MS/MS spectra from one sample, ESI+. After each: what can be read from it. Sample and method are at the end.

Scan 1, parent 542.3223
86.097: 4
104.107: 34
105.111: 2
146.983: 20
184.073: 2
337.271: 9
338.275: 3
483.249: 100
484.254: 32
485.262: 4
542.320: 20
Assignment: Ion C26H50NNaO7P+, likely [M+Na]+ of C26H50NO7P; structure open. Class: Glycerophospholipids. Observed at 6.8 min.
Peaks: m/z 104.107 C5H14NO+ | m/z 146.983 C2H5NaO4P+ | m/z 337.271 C19H38NaO3+ | m/z 483.249 C23H41NaO7P+ (C3H9N lost) | m/z 542.320 precursor

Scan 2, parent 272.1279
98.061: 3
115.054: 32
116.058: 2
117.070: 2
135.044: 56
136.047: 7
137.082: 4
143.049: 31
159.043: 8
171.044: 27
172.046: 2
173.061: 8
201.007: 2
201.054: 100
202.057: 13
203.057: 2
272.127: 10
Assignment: Piperyline, C16H17NO3, [M+H]+, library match (level 2). SMILES O=C(C=CC=Cc1ccc2c(c1)OCO2)N1CCCC1 Regioisomers cannot be ruled out by MS2. Compound class: Benzodioxoles. Observed at 5.6 min.
Peaks: m/z 98.061 C5H8NO+ (C11H10O2 lost) | m/z 115.054 C9H7+ (C7H11NO3 lost) | m/z 117.070 C9H9+ (C7H9NO3 lost) | m/z 135.044 C8H7O2+ (C8H11NO lost) | m/z 143.049 C10H7O+ (C6H11NO2 lost) | m/z 159.043 C10H7O2+ (C6H11NO lost) | m/z 171.044 C11H7O2+ (C5H11NO lost) | m/z 201.054 C12H9O3+ (C4H9N lost) | m/z 272.127 precursor

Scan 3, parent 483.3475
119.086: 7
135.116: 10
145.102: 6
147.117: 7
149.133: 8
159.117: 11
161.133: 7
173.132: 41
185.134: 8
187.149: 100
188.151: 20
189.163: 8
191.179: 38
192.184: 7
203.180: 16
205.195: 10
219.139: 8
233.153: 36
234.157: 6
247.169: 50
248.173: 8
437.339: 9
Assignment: Composition C31H47O4+; not identified further. Class: Prenol lipids. Observed at 4.7 min.
Peaks: m/z 119.086 C9H11+ | m/z 135.116 C10H15+ | m/z 147.117 C11H15+ | m/z 149.133 C11H17+ | m/z 159.117 C12H15+ | m/z 161.133 C12H17+ | m/z 173.132 C13H17+ | m/z 187.149 C14H19+ | m/z 189.163 C14H21+ | m/z 191.179 C14H23+ | m/z 203.180 C15H23+ | m/z 205.195 C15H25+ | m/z 219.139 C14H19O2+ | m/z 233.153 C15H21O2+ | m/z 247.169 C16H23O2+

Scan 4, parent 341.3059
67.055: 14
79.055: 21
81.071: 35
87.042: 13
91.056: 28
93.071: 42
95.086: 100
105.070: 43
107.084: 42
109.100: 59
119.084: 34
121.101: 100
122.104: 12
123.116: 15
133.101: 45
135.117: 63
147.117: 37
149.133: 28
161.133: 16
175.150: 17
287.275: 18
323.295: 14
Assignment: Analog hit: heptadeca-6,16-diene-1,2,4-triol | C=CCCCCCCCCC=CCC(O)CC(O)CO | [M+H]+ | delta +56.0626 | +C4H8. Ion C21H41O3+, neutral C21H40O3. The formula is firmer than the structure. Observed at 7.9 min.
Peaks: m/z 79.055 C6H7+ | m/z 81.071 C6H9+ | m/z 93.071 C7H9+ | m/z 95.086 C7H11+ | m/z 105.070 C8H9+ | m/z 121.101 C9H13+ | m/z 133.101 C10H13+ | m/z 135.117 C10H15+ | m/z 147.117 C11H15+ (C10H26O3 lost) | m/z 149.133 C11H17+ (C10H24O3 lost) | m/z 161.133 C12H17+ (C9H24O3 lost) | m/z 323.295 C21H39O2+ (H2O lost)

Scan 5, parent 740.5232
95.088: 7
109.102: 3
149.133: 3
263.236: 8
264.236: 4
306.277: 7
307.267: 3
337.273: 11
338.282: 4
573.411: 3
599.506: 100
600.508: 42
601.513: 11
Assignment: [M+H]+ of PE 36:4, C41H74NO8P (rule-based lipid annotation). Only the total of carbons and double bonds is known. Observed at 10.9 min.
Peaks: m/z 263.236 C18H31O+ | m/z 337.273 C21H37O3+ | m/z 599.506 C39H67O4+ (C2H8NO4P lost)

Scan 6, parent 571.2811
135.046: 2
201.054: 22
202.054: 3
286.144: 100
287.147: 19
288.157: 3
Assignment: Composition C34H39N2O6+; not identified further. Class: Benzodioxoles. Observed at 6.1 min.
Peaks: m/z 201.054 C12H9O3+ | m/z 286.144 C17H20NO3+

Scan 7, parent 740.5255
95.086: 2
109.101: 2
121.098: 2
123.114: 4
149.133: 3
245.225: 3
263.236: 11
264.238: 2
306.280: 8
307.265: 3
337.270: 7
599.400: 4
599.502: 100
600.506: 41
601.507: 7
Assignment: [M+H]+ of PE 36:4, C41H74NO8P (rule-based lipid annotation). Only the total of carbons and double bonds is known. Observed at 10.9 min.
Peaks: m/z 263.236 C18H31O+ | m/z 306.280 C20H36NO+ | m/z 599.502 C39H67O4+ (C2H8NO4P lost)

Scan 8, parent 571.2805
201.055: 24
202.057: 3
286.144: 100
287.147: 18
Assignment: Composition C34H39N2O6+; not identified further. Class: Benzodioxoles. Observed at 6.1 min.
Peaks: m/z 201.055 C12H9O3+ | m/z 286.144 C17H20NO3+

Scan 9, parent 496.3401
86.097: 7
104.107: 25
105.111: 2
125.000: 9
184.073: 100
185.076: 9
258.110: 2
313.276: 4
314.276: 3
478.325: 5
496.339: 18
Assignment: [M+H]+ of LPC 16:0, C24H50NO7P (rule-based lipid annotation). Observed at 7.0 min.
Peaks: m/z 86.097 C5H12N+ | m/z 104.107 C5H14NO+ | m/z 125.000 C2H6O4P+ | m/z 184.073 C5H15NO4P+ | m/z 496.339 precursor

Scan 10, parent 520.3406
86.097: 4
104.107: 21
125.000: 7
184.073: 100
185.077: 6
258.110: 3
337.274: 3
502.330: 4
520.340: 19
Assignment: Level 3: LPC 18:2 | C26H50NO7P | [M+H]+. The chain is known only by its carbons and double bonds. Observed at 6.8 min.
Peaks: m/z 104.107 C5H14NO+ | m/z 125.000 C2H6O4P+ | m/z 184.073 C5H15NO4P+ | m/z 520.340 precursor

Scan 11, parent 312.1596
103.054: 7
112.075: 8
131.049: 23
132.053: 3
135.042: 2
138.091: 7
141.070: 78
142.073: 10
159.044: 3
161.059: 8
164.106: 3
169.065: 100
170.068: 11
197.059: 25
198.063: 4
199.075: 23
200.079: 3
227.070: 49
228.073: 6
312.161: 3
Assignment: Composition C19H22NO3+; not identified further. Class: Benzodioxoles. Observed at 6.5 min.
Peaks: m/z 103.054 C8H7+ | m/z 112.075 C6H10NO+ | m/z 131.049 C9H7O+ (C10H15NO2 lost) | m/z 138.091 C8H12NO+ (C11H10O2 lost) | m/z 141.070 C11H9+ (C8H13NO3 lost) | m/z 161.059 C10H9O2+ (C9H13NO lost) | m/z 169.065 C12H9O+ (C7H13NO2 lost) | m/z 197.059 C13H9O2+ (C6H13NO lost) | m/z 199.075 C13H11O2+ (C6H11NO lost) | m/z 227.070 C14H11O3+ (C5H11N lost) | m/z 312.161 precursor

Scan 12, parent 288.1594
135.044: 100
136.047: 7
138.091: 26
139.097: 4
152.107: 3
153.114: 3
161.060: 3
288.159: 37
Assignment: [M+H]+, C17H21NO3, O=C(C=CCCc1ccc2c(c1)OCO2)N1CCCCC1, Piperanine [level 2] Isomers are not excluded. (Organoheterocyclic compounds / Benzodioxoles). Observed at 5.9 min.
Peaks: m/z 135.044 C8H7O2+ methylenedioxybenzyl or methoxybenzoyl | m/z 138.091 C8H12NO+ (C9H10O2 lost) | m/z 152.107 C9H14NO+ (C8H8O2 lost) | m/z 161.060 C10H9O2+ (C7H13NO lost) | m/z 288.159 precursor

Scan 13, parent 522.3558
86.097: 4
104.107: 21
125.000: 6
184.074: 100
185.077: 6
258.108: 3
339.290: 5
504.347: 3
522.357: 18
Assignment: Fragments are those of a lysophosphatidylcholine. Mass fits LPC 18:1, C26H52NO7P, as [M+H]+. The chain is known only by its carbons and double bonds. Observed at 7.2 min.
Peaks: m/z 86.097 C5H12N+ | m/z 104.107 C5H14NO+ | m/z 125.000 C2H6O4P+ | m/z 184.074 C5H15NO4P+ | m/z 339.290 C21H39O3+ (C5H14NO4P lost) | m/z 522.357 precursor

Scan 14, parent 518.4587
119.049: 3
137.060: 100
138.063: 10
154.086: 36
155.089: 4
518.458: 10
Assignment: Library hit: CCCCCCCCCCCCCCCCCCCCCCCCC(=O)NCCc1ccc(O)c(O)c1; C33H59NO3; [M+H]+. The spectrum does not place double bonds or branches. Observed at 10.7 min.
Peaks: m/z 119.049 C8H7O+ | m/z 137.060 C8H9O2+ | m/z 154.086 C8H12NO2+ | m/z 518.458 precursor

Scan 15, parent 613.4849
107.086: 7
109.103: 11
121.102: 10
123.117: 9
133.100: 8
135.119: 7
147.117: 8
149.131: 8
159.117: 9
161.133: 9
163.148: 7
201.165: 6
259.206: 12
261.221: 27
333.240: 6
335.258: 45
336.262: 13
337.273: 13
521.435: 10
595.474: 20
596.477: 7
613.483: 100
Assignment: Ion C39H65O5+, likely [M+H]+ of C39H64O5; structure open. Class: Glycerolipids. Observed at 9.6 min.
Peaks: m/z 107.086 C8H11+ | m/z 121.102 C9H13+ | m/z 123.117 C9H15+ | m/z 147.117 C11H15+ | m/z 159.117 C12H15+ | m/z 161.133 C12H17+ | m/z 163.148 C12H19+ | m/z 259.206 C18H27O+ | m/z 261.221 C18H29O+ | m/z 335.258 C21H35O3+ | m/z 337.273 C21H37O3+ | m/z 521.435 C36H57O2+ (C3H8O3 lost) | m/z 595.474 C39H63O4+ (H2O lost) | m/z 613.483 precursor

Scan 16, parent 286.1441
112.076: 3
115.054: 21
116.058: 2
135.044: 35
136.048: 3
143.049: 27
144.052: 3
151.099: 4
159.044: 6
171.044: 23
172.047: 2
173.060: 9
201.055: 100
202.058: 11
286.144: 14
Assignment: Neutral formula C17H19NO3 ([M+H]+); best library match Piperine, SMILES O=C(C=CC=Cc1ccc2c(c1)OCO2)N1CCCCC1. A positional isomer or stereoisomer could give the same spectrum. Belongs to Alkaloids and derivatives. Observed at 6.0 min.
Peaks: m/z 112.076 C6H10NO+ (C11H10O2 lost) | m/z 115.054 C9H7+ (C8H13NO3 lost) | m/z 135.044 C8H7O2+ (C9H13NO lost) | m/z 143.049 C10H7O+ (C7H13NO2 lost) | m/z 159.044 C10H7O2+ (C7H13NO lost) | m/z 171.044 C11H7O2+ (C6H13NO lost) | m/z 173.060 C11H9O2+ (C6H11NO lost) | m/z 201.055 C12H9O3+ (C5H11N lost) | m/z 286.144 precursor

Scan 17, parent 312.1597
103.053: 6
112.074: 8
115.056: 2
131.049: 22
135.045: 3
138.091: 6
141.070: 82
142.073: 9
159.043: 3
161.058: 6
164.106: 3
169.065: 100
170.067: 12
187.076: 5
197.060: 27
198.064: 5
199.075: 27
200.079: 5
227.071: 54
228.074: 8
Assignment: Composition C19H22NO3+; not identified further. Class: Benzodioxoles. Observed at 6.6 min.
Peaks: m/z 131.049 C9H7O+ (C10H15NO2 lost) | m/z 138.091 C8H12NO+ (C11H10O2 lost) | m/z 141.070 C11H9+ (C8H13NO3 lost) | m/z 169.065 C12H9O+ (C7H13NO2 lost) | m/z 187.076 C12H11O2+ (C7H11NO lost) | m/z 197.060 C13H9O2+ (C6H13NO lost) | m/z 199.075 C13H11O2+ (C6H11NO lost) | m/z 227.071 C14H11O3+ (C5H11N lost)

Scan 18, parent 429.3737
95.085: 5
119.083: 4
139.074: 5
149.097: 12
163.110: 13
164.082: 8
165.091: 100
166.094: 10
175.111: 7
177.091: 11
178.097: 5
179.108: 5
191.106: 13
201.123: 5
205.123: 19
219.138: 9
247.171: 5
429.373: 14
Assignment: Composition C29H49O2+; not identified further. Class: Prenol lipids. Observed at 9.5 min.
Structure candidates for C29H48O2 [M+H]+, most likely first: Cc1c(C)c2c(c(C)c1O)CCC(C)(C=CCC(C)CCCC(C)CCCC(C)C)O2 (0.26) | other (0.74)
Peaks: m/z 95.085 C7H11+ | m/z 139.074 C8H11O2+ | m/z 149.097 C10H13O+ | m/z 165.091 C10H13O2+ | m/z 175.111 C12H15O+ | m/z 177.091 C11H13O2+ | m/z 191.106 C12H15O2+ | m/z 205.123 C13H17O2+ | m/z 219.138 C14H19O2+ | m/z 429.373 precursor

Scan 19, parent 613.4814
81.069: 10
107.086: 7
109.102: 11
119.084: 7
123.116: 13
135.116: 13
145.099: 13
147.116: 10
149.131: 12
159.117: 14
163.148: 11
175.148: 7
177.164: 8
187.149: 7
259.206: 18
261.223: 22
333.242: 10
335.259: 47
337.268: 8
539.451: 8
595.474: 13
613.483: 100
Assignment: Ion C39H65O5+, likely [M+H]+ of C39H64O5; structure open. Class: Glycerolipids. Observed at 10.2 min.
Peaks: m/z 81.069 C6H9+ | m/z 107.086 C8H11+ | m/z 109.102 C8H13+ | m/z 123.116 C9H15+ | m/z 147.116 C11H15+ | m/z 159.117 C12H15+ | m/z 163.148 C12H19+ | m/z 175.148 C13H19+ | m/z 177.164 C13H21+ | m/z 187.149 C14H19+ | m/z 259.206 C18H27O+ | m/z 333.242 C21H33O3+ | m/z 335.259 C21H35O3+ | m/z 595.474 C39H63O4+ (H2O lost) | m/z 613.483 precursor

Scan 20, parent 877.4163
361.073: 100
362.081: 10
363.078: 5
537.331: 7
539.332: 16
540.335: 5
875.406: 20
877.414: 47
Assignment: Unassigned. Observed at 5.3 min.

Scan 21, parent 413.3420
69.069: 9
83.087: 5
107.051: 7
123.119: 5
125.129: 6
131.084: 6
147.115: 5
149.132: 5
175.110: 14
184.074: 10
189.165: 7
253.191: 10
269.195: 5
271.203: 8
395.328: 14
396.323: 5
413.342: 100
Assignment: Unknown. Observed at 9.5 min.

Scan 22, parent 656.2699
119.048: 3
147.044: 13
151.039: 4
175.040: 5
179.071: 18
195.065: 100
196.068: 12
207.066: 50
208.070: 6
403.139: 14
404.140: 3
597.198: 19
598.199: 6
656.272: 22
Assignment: Unknown. Observed at 4.5 min.

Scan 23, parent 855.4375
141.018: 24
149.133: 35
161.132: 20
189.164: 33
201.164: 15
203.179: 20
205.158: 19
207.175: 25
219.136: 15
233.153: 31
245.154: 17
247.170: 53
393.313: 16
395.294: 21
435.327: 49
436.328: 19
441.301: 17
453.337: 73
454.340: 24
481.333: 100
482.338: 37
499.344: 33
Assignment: Ion C43H67O17+, likely [M+H]+ of C43H66O17; structure open. Observed at 4.5 min.
Structure candidates for C43H66O17 [M+H]+, most likely first: COC(=O)C1(C)CCC2(C(=O)OC3OC(CO)C(O)C(O)C3O)CCC3(C)C(=CCC4C5(C)CCC(OC6OC(C(=O)O)C(O)C(O)C6O)C(C)(CO)C5CCC43C)C2C1 (in silico) (0.11) | other (0.89)
Peaks: m/z 141.018 C6H5O4+ | m/z 149.133 C11H17+ | m/z 161.132 C12H17+ | m/z 189.164 C14H21+ | m/z 201.164 C15H21+ | m/z 203.179 C15H23+ | m/z 205.158 C14H21O+ | m/z 207.175 C14H23O+ | m/z 233.153 C15H21O2+ | m/z 245.154 C16H21O2+ | m/z 247.170 C16H23O2+ | m/z 395.294 C27H39O2+ | m/z 435.327 C30H43O2+ | m/z 441.301 C28H41O4+ | m/z 453.337 C30H45O3+ | m/z 481.333 C31H45O4+ | m/z 499.344 C31H47O5+

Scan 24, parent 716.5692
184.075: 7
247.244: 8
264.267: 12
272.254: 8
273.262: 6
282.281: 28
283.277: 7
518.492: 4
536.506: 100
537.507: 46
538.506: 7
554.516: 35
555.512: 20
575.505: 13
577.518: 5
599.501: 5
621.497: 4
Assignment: Ion C40H78NO9+, likely [M+H]+ of C40H77NO9; structure open. Class: Sphingolipids. Observed at 10.2 min.
Peaks: m/z 184.075 C12H10NO+ | m/z 264.267 C18H34N+ | m/z 518.492 C34H64NO2+ (C6H14O7 lost) | m/z 536.506 C34H66NO3+ (C6H12O6 lost) | m/z 554.516 C34H68NO4+ (C6H10O5 lost) | m/z 555.512 C38H67O2+ (C2H11NO7 lost) | m/z 575.505 C37H67O4+ (C3H11NO5 lost) | m/z 577.518 C37H69O4+ (C3H9NO5 lost) | m/z 599.501 C39H67O4+ (CH11NO5 lost)

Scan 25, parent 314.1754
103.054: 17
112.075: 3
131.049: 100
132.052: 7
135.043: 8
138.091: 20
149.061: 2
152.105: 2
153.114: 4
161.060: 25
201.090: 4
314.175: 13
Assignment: Composition C19H24NO3+; not identified further. Class: Benzodioxoles. Observed at 6.5 min.
Peaks: m/z 103.054 C8H7+ | m/z 131.049 C9H7O+ (C10H17NO2 lost) | m/z 135.043 C8H7O2+ (C11H17NO lost) | m/z 138.091 C8H12NO+ (C11H12O2 lost) | m/z 161.060 C10H9O2+ (C9H15NO lost) | m/z 201.090 C13H13O2+ (C6H11NO lost) | m/z 314.175 precursor

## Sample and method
Source given for the study: food metagenome
Mass spectrometer: maXis
Study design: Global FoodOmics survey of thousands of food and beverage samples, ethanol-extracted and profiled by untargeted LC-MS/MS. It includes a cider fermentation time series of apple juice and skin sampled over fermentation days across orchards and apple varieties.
Material: food
Extract: ethanol-water
Method: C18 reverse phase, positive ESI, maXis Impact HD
Project: GFOP - Food - Plate1-26;28
Keywords: Food, Global FoodOmics, GFOP, Beverage
